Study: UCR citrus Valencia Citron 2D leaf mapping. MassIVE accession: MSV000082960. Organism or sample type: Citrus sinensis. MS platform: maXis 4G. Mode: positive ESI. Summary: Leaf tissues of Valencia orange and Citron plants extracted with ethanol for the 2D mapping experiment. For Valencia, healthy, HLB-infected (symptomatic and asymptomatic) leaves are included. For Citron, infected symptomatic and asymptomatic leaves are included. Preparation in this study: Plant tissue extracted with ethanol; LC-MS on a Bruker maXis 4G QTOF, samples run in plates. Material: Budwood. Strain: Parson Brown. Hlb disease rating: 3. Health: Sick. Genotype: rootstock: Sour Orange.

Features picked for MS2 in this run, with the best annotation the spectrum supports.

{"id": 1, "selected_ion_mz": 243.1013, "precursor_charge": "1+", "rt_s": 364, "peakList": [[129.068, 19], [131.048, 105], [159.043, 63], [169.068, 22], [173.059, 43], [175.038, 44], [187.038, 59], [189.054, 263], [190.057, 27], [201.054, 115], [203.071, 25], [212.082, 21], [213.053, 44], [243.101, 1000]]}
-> Composition C15H15O3+; not identified further. Class: Coumarins and derivatives.
Fragment ions: 243.101 C15H15O3+ (precursor); 213.053 C13H9O3+ (loss of C2H6); 203.071 C12H11O3+ (loss of C3H4); 201.054 C12H9O3+ (loss of C3H6); 189.054 C11H9O3+ (loss of C4H6); 187.038 C11H7O3+ (loss of C4H8); 175.038 C10H7O3+ (loss of C5H8); 173.059 C11H9O2+ (loss of C4H6O); 159.043 C10H7O2+ (loss of C5H8O); 131.048 C9H7O+; 129.068 C10H9+

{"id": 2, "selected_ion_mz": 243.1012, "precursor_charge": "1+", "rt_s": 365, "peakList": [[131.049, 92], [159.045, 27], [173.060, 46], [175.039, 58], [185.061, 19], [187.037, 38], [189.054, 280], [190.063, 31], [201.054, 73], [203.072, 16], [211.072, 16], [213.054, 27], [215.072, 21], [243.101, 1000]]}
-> Composition C15H15O3+; not identified further. Class: Coumarins and derivatives.
Fragment ions: 243.101 C15H15O3+ (precursor); 215.072 C13H11O3+ (loss of C2H4); 213.054 C13H9O3+ (loss of C2H6); 201.054 C12H9O3+ (loss of C3H6); 189.054 C11H9O3+ (loss of C4H6); 187.037 C11H7O3+ (loss of C4H8); 175.039 C10H7O3+ (loss of C5H8); 173.060 C11H9O2+ (loss of C4H6O); 159.045 C10H7O2+ (loss of C5H8O); 131.049 C9H7O+

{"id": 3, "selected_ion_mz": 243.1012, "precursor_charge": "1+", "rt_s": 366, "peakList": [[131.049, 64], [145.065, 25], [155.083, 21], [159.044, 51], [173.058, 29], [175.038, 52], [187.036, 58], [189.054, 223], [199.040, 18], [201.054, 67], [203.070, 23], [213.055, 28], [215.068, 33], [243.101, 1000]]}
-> Composition C15H15O3+; not identified further.
Fragment ions: 243.101 C15H15O3+ (precursor); 213.055 C13H9O3+ (loss of C2H6); 203.070 C12H11O3+ (loss of C3H4); 201.054 C12H9O3+ (loss of C3H6); 199.040 C12H7O3+ (loss of C3H8); 189.054 C11H9O3+ (loss of C4H6); 175.038 C10H7O3+ (loss of C5H8); 159.044 C10H7O2+ (loss of C5H8O); 145.065 C10H9O+ (loss of C5H6O2); 131.049 C9H7O+

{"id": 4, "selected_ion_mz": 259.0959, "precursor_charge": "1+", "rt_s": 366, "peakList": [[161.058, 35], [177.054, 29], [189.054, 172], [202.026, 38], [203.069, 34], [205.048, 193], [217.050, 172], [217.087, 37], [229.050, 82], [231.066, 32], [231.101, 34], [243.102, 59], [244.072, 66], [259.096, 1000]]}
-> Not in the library, but it fragments like Haplamine (COc1ccc2[nH]c(=O)c3c(c2c1)OC(C)(C)C=C3) offset by +0.9840 = +O -HN. Likely C15H14O4, observed as [M+H]+. The link is tentative.
Fragment ions: 259.096 C15H15O4+ (precursor); 231.101 C14H15O3+ (loss of CO); 231.066 C13H11O4+ (loss of C2H4); 229.050 C13H9O4+ (loss of C2H6); 217.087 C13H13O3+ (loss of C2H2O); 217.050 C12H9O4+ (loss of C3H6); 205.048 C11H9O4+ (loss of C4H6); 203.069 C12H11O3+ (loss of C3H4O); 189.054 C11H9O3+ (loss of C4H6O); 177.054 C10H9O3+ (loss of C5H6O); 161.058 C10H9O2+ (loss of C5H6O2)

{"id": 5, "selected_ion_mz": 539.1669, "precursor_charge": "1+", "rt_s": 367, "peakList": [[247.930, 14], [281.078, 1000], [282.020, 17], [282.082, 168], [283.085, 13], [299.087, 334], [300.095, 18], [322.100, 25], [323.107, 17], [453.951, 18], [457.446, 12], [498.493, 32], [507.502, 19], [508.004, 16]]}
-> Composition C30H28NaO8+; not identified further.
Fragment ions: 299.087 C15H16NaO5+

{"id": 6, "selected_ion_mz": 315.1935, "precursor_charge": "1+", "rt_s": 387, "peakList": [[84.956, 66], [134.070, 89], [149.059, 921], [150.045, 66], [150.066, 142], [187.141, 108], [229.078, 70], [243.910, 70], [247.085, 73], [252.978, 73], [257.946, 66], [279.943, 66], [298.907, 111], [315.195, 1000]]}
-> Composition C18H28NaO3+; not identified further. Another ion of the same compound would help confirm this.
Fragment ions: 315.195 C18H28NaO3+ (precursor); 149.059 C9H9O2+

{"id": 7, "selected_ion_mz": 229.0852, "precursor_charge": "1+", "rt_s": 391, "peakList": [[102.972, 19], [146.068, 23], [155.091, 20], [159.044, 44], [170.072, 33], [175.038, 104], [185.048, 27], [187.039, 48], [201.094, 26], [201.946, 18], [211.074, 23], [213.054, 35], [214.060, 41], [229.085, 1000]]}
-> Composition C14H13O3+; not identified further.
Fragment ions: 229.085 C14H13O3+ (precursor); 213.054 C13H9O3+ (loss of CH4); 211.074 C14H11O2+ (loss of H2O); 187.039 C11H7O3+ (loss of C3H6); 175.038 C10H7O3+ (loss of C4H6); 159.044 C10H7O2+ (loss of C4H6O)

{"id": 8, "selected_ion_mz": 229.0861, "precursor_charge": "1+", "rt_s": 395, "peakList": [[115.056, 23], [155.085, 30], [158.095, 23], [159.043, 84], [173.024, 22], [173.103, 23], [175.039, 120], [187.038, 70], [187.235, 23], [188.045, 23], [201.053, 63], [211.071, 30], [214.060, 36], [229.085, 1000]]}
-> Composition C14H13O3+; not identified further.
Fragment ions: 229.085 C14H13O3+ (precursor); 201.053 C12H9O3+ (loss of C2H4); 187.038 C11H7O3+ (loss of C3H6); 175.039 C10H7O3+ (loss of C4H6); 159.043 C10H7O2+ (loss of C4H6O); 155.085 C12H11+ (loss of C2H2O3); 115.056 C9H7+

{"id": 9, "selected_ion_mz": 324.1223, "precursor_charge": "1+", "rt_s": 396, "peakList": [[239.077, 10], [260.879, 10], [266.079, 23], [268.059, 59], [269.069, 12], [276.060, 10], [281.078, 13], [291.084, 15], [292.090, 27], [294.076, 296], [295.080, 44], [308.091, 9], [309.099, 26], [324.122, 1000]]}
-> Composition C19H18NO4+; not identified further.
Fragment ions: 324.122 C19H18NO4+ (precursor); 294.076 C17H12NO4+ (loss of C2H6); 281.078 C17H13O4+ (loss of C2H5N); 268.059 C15H10NO4+ (loss of C4H8); 266.079 C16H12NO3+ (loss of C3H6O)

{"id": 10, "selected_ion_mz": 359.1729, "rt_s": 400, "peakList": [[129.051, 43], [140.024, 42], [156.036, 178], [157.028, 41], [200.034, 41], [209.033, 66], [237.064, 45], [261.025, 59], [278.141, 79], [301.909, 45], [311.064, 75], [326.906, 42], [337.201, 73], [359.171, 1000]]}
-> No confident match or formula.

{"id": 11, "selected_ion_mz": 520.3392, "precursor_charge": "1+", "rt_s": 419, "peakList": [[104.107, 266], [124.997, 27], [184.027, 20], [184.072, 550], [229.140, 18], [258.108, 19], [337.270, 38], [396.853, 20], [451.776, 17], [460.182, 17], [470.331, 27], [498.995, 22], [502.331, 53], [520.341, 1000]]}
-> Level 3: LPC 18:2 | C26H50NO7P | [M+H]+.
Fragment ions: 520.341 C26H51NO7P+ (precursor); 502.331 C26H49NO6P+ (loss of H2O); 184.072 C5H15NO4P+; 104.107 C5H14NO+

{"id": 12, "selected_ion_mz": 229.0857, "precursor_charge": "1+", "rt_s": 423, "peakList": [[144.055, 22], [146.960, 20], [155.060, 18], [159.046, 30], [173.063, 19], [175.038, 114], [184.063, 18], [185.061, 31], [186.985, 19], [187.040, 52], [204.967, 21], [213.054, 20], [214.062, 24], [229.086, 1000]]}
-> Composition C14H13O3+; not identified further. Class: Coumarins and derivatives.
Fragment ions: 229.086 C14H13O3+ (precursor); 213.054 C13H9O3+ (loss of CH4); 187.040 C11H7O3+ (loss of C3H6); 185.061 C12H9O2+ (loss of C2H4O); 175.038 C10H7O3+ (loss of C4H6)
Structure candidates, most likely first: angenomalin, C=C(C)C1Cc2c(ccc3ccc(=O)oc23)O1 as [M+H]+: 14%; 2-prop-1-en-2-yl-2,3-dihydrofuro[2,3-g]chromen-6-one, C=C(C)C1Cc2cc3oc(=O)ccc3cc2O1 as [M+H]+: 6%; Marmesin, CC(C)(O)C1Cc2cc3ccc(=O)oc3cc2O1 as [M+H-H2O]+: 4%; something else: 76%

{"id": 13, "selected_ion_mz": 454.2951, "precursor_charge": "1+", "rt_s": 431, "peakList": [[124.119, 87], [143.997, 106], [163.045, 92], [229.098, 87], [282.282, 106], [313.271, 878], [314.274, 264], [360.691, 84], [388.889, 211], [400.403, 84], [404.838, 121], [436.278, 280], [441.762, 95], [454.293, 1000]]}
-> Fragments are those of a lysophosphatidylethanolamine. Mass fits LPE 16:0, C21H44NO7P, as [M+H]+.
Fragment ions: 454.293 C21H45NO7P+ (precursor); 436.278 C21H43NO6P+ (loss of H2O); 313.271 C19H37O3+; 229.098 C11H18O3P+

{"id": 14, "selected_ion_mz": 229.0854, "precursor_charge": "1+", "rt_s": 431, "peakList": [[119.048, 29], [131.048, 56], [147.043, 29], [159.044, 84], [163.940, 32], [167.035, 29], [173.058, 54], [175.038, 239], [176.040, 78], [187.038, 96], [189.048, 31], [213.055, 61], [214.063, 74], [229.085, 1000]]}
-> Composition C14H13O3+; not identified further.
Fragment ions: 229.085 C14H13O3+ (precursor); 213.055 C13H9O3+ (loss of CH4); 187.038 C11H7O3+ (loss of C3H6); 175.038 C10H7O3+ (loss of C4H6); 173.058 C11H9O2+ (loss of C3H4O); 159.044 C10H7O2+ (loss of C4H6O); 147.043 C9H7O2+ (loss of C5H6O); 131.048 C9H7O+ (loss of C5H6O2); 119.048 C8H7O+

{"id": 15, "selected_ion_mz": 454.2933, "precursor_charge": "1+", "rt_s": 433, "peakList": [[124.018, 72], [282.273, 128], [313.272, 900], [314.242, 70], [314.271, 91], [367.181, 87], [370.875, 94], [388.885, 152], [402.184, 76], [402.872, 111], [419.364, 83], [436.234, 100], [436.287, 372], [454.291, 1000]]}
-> LPE 16:0, C21H44NO7P, [M+H]+; lysophosphatidylethanolamine by its class-specific fragments.
Fragment ions: 454.291 C21H45NO7P+ (precursor); 314.271 C18H36NO3+; 313.272 C19H37O3+

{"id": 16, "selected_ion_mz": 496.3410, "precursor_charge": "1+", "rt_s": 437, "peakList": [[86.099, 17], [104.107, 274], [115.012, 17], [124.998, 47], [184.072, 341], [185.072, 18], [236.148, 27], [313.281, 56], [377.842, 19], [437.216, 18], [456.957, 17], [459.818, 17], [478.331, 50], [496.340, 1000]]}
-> Fragments are those of a lysophosphatidylcholine. Mass fits LPC 16:0, C24H50NO7P, as [M+H]+.
Fragment ions: 496.340 C24H51NO7P+ (precursor); 478.331 C24H49NO6P+ (loss of H2O); 184.072 C5H15NO4P+; 104.107 C5H14NO+

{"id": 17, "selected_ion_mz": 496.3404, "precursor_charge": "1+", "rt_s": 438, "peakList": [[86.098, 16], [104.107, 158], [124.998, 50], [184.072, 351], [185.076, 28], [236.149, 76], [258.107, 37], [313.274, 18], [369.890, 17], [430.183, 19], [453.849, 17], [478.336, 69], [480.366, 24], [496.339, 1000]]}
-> Lipid: LPC 16:0 (C24H50NO7P, [M+H]+).
Fragment ions: 496.339 C24H51NO7P+ (precursor); 313.274 C19H37O3+; 184.072 C5H15NO4P+; 104.107 C5H14NO+

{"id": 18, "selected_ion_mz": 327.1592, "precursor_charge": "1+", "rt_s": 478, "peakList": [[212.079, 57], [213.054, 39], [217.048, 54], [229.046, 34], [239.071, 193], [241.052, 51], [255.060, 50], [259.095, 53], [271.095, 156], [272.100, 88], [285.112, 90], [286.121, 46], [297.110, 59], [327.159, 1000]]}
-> C20H23O4+; most likely C20H22O4 as [M+H]+. No structure assigned.
Fragment ions: 327.159 C20H23O4+ (precursor); 297.110 C18H17O4+ (loss of C2H6); 285.112 C17H17O4+ (loss of C3H6); 271.095 C16H15O4+ (loss of C4H8); 259.095 C15H15O4+ (loss of C5H8); 239.071 C15H11O3+ (loss of C5H12O); 217.048 C12H9O4+; 213.054 C13H9O3+
Structure candidates for C20H22O4 [M+H]+, most likely first: Dentatin, C=CC(C)(C)c1c2c(c(OC)c3ccc(=O)oc13)C=CC(C)(C)O2: 16%; C=CC(C)(C)c1c(OC)c2c(c3ccc(=O)oc13)OC(C)(C)C=C2: 16%; something else: 68%

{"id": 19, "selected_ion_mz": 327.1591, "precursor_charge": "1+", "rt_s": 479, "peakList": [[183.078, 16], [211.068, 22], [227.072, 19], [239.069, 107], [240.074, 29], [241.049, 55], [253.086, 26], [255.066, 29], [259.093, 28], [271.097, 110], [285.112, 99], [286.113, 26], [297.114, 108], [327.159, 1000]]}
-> C20H23O4+; most likely C20H22O4 as [M+H]+. No structure assigned.
Fragment ions: 327.159 C20H23O4+ (precursor); 297.114 C18H17O4+ (loss of C2H6); 285.112 C17H17O4+ (loss of C3H6); 271.097 C16H15O4+ (loss of C4H8); 255.066 C15H11O4+ (loss of C5H12); 253.086 C16H13O3+ (loss of C4H10O); 241.049 C14H9O4+ (loss of C6H14); 239.069 C15H11O3+ (loss of C5H12O); 227.072 C14H11O3+
Structure candidates for C20H22O4 [M+H]+, most likely first: Dentatin, C=CC(C)(C)c1c2c(c(OC)c3ccc(=O)oc13)C=CC(C)(C)O2: 17%; C=CC(C)(C)c1c(OC)c2c(c3ccc(=O)oc13)OC(C)(C)C=C2: 17%; something else: 66%

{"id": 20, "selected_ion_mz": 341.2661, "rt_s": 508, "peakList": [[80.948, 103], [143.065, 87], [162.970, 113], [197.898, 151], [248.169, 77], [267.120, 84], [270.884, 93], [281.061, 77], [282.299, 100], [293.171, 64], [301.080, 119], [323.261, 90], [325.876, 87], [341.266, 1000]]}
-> Not annotated.
